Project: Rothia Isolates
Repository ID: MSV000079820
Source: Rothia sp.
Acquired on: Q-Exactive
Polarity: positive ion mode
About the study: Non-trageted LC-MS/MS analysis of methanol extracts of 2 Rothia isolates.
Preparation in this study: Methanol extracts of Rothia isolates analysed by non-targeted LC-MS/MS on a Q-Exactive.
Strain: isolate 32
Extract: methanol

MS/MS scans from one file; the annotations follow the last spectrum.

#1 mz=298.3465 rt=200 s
81.0704/5 83.0860/3[C6H11+] 85.1017/5[C6H13+] 89.0602/1 95.0859/7 97.1015/3[C7H13+] 102.1280/2[C6H16N+] 109.1014/4 111.1171/2[C8H15+] 123.1169/3 135.1166/1 137.1325/1 151.1480/1 161.0961/1 184.2057/1 186.2215/18[C12H28N+] 187.2249/3 243.2315/1 254.2838/7[C17H36N+ loss of C3H8] 265.2163/1 281.2471/1 298.3464/100[C20H44N+ (precursor)]
#2 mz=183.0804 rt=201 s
95.0495/4 105.0338/100[C7H5O+ benzoyl] 106.0371/9 113.9639/13 131.9743/7 159.9690/3 183.0802/21[C13H11O+ (precursor)]
#3 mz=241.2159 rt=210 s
81.0704/29[C6H9+] 83.0868/12 85.0653/18[C5H9O+] 87.0445/18[C4H7O2+] 88.0479/6 93.0702/10[C7H9+] 95.0859/39[C7H11+] 97.1015/12[C7H13+] 99.0819/7 105.0339/6 107.0859/11[C8H11+] 109.1014/28[C8H13+] 113.0963/9[C7H13O+] 121.1014/14[C9H13+] 123.1170/17[C9H15+] 135.1167/14 149.1322/14 163.1482/5[C12H19+ loss of C3H10O2] 172.0966/17 173.1002/21 205.1950/14[C15H25+ loss of 2 H2O] 241.2159/100[C15H29O2+ (precursor)]
#4 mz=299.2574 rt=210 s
81.0704/39[C6H9+] 83.0861/30[C6H11+] 85.1016/16[C6H13+] 93.0703/9[C7H9+] 95.0860/52[C7H11+] 97.1016/31[C7H13+] 107.0859/11[C8H11+] 109.1014/31[C8H13+] 111.1183/15 113.0599/21 119.0857/9[C9H11+] 121.1013/13[C9H13+] 123.1171/18[C9H15+] 133.1015/12[C10H13+] 135.1184/10 137.1324/8[C10H17+] 147.1166/12[C11H15+] 245.2301/12 263.2369/10[C18H31O+ loss of 2 H2O] 265.2162/27 283.2094/9 299.2576/100[C18H35O3+ (precursor)]
#5 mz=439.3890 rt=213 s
81.0704/5[C6H9+] 83.0861/10[C6H11+] 85.1017/2 93.0703/2 95.0860/5[C7H11+] 97.1016/9[C7H13+] 107.0859/2 109.1014/3[C8H13+] 111.1171/4[C8H15+] 116.0708/9[C5H10NO2+] 121.1013/5[C9H13+] 124.9376/4 135.1169/5[C10H15+] 265.2522/9[C18H33O+] 282.2786/2 303.1901/7 334.3103/4[C22H40NO+] 336.3251/3[C22H42NO+] 380.3156/57[C23H42NO3+ loss of C3H9N] 381.3189/19 423.1879/12 439.3891/100[C26H51N2O3+ (precursor)]
#6 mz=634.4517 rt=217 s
85.1017/20[C6H13+ from *CCCCCC] 87.0445/19[C4H7O2+] 89.0602/100[C4H9O2+ from *CCOCCO] 121.0648/20[C8H9O+] 131.0701/8[C6H11O3+] 133.0859/68[C6H13O3+ from *CCOCCOCCO] 134.0909/5 147.0803/10[C10H11O+] 149.0961/5[C10H13O+] 165.0910/12[C10H13O2+] 175.0987/4 177.1122/19[C8H17O4+ from *CCOCCOCCOCCO] 209.1171/5[C12H17O3+] 221.1415/4 247.2052/23[C17H27O+ from *CCOc1ccc(CCCCCCCCC)cc1] 291.2315/28[C19H31O2+ from *CCOCCOc1ccc(CCCCCCCCC)cc1] 292.2349/6 335.2642/6 491.2950/4 617.4268/10[C33H61O10+ loss of NH3] 618.4405/5 634.4557/6[C33H64NO10+ (precursor)]
#7 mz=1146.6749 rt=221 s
144.1018/90[C7H14NO2+] 145.1054/6 154.1225/10[C9H16NO+] 172.0967/64[C8H14NO3+] 172.1331/76[C9H18NO2+] 173.1002/6 173.1363/5 182.1173/5[C10H16NO2+] 200.1282/13[C10H18NO3+] 272.1490/33[C13H22NO5+] 273.1525/4 343.2223/100[C17H31N2O5+] 344.2255/17 371.2170/30[C18H31N2O6+] 372.2209/4 415.2523/3 443.2471/7 514.3112/25 515.3154/8 713.4326/12 714.4337/4 884.5201/5
#8 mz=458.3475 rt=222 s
81.0709/8 85.1017/27[C6H13+] 89.0602/67 95.0864/6[C7H11+] 116.0720/15 121.0649/63[C8H9O+] 123.1179/6 133.0876/70 165.0933/47 166.0960/6 177.1142/15 209.1191/8 247.2088/15 283.2626/56[C18H35O2+] 284.2709/15 291.2366/19 315.1802/100[C16H27O6+] 316.1888/20 342.2754/11 343.2792/6 441.3293/16 458.3481/8[C25H48NO6+ (precursor)]
#9 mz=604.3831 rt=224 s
87.0446/38[C4H7O2+] 121.0649/17[C8H9O+] 163.0751/12[C10H11O2+] 177.1273/100[C12H17O+] 178.1306/14 207.1013/65[C12H15O3+] 208.1046/9 219.1381/6[C14H19O2+] 263.1638/71[C16H23O3+] 264.1671/12
#10 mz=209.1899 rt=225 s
81.0705/7[C6H9+] 83.0860/4[C6H11+] 85.0662/3 85.1025/7 86.0607/3 86.0970/5 93.0713/5 95.0860/8[C7H11+] 97.0652/5[C6H9O+] 97.1016/3[C7H13+] 107.0858/7[C8H11+] 109.1014/6[C8H13+] 111.0820/6 117.9596/3 121.1014/4[C9H13+ loss of C5H12O] 123.1169/4[C9H15+ loss of C5H10O] 125.0963/19[C8H13O+ loss of C6H12] 135.1186/4 139.1117/14[C9H15O+ loss of C5H10] 153.1275/4[C10H17O+ loss of C4H8] 191.1799/3[C14H23+ loss of H2O] 209.1898/100[C14H25O+ (precursor)]
#11 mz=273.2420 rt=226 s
81.0713/23 83.0861/20[C6H11+] 87.0446/25[C4H7O2+] 88.0770/10 93.0711/10 95.0860/27[C7H11+] 97.0653/26[C6H9O+] 97.1017/16[C7H13+] 107.0860/17[C8H11+] 109.1016/21[C8H13+] 115.0756/100[C6H11O2+] 121.1013/21[C9H13+] 123.1184/11 135.1172/21[C10H15+] 143.0702/70 149.1344/14 150.1027/16 161.0828/11 163.1481/17 199.1328/17 219.2140/11 226.2532/17
#12 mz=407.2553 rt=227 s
81.0704/15[C6H9+] 83.0861/14[C6H11+] 85.1016/4 95.0860/20[C7H11+] 97.1016/13[C7H13+] 98.9846/31[H4O4P+] 109.1015/14[C8H13+] 111.1172/5[C8H15+] 123.1170/7[C9H15+] 137.1324/4 155.0103/100[C3H8O5P+] 156.0139/4

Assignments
1 (298.3465): Composition C20H44N+; not identified further. Likely class: Organonitrogen compounds. Estimated probability 0.97.
2 (183.0804): [M+H]+ of C13H10O: Benzophenone, O=C(c1ccccc1)c1ccccc1. Likely class: Benzene and substituted derivatives.
Chance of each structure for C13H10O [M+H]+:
  Benzophenone, O=C(c1ccccc1)c1ccccc1 (95%)
  not listed (5%)
3 (241.2159): Composition C15H29O2+; not identified further. Estimated probability 1.00.
4 (299.2574): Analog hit: FA 18:2 | [M+H]+ | delta +18.0106 | +H2O. Ion formula C18H35O3+. The link is tentative.
5 (439.3890): Composition C26H51N2O3+; not identified further.
6 (634.4517): [M+NH4]+ of Nonoxynol-9 (C33H60O10); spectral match. CCCCCCCCCc1ccc(OCCOCCOCCOCCOCCOCCOCCOCCOCCO)cc1 No standard was run, so an isomer is possible.
7 (1146.6749): Composition C54H96N7O19+; not identified further. Likely class: Carboxylic acids and derivatives.
8 (458.3475): Composition C25H48NO6+; not identified further. Likely class: Benzene and substituted derivatives. Estimated probability 1.00.
9 (604.3831): Cc1cc(CCC(=O)OCCOCCOCCOC(=O)CCc2cc(C)c(O)c(C(C)(C)C)c2)cc(C(C)(C)C)c1O or a close isomer (C34H50O8, [M+NH4]+). Likely class: Benzene and substituted derivatives. Estimated probability 0.94.
Chance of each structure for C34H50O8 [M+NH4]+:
  Cc1cc(CCC(=O)OCCOCCOCCOC(=O)CCc2cc(C)c(O)c(C(C)(C)C)c2)cc(C(C)(C)C)c1O (43%)
  not listed (57%)
10 (209.1899): The ion is best explained as C14H25O+.
11 (273.2420): Composition C16H33O3+; not identified further. Likely class: Fatty Acyls. Estimated probability 1.00.
Chance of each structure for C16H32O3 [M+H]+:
  16-hydroxypalmitic acid, O=C(O)CCCCCCCCCCCCCCCO (30%)
  not listed (70%)
12 (407.2553): Composition C20H40O6P+; not identified further. Estimated probability 0.96.
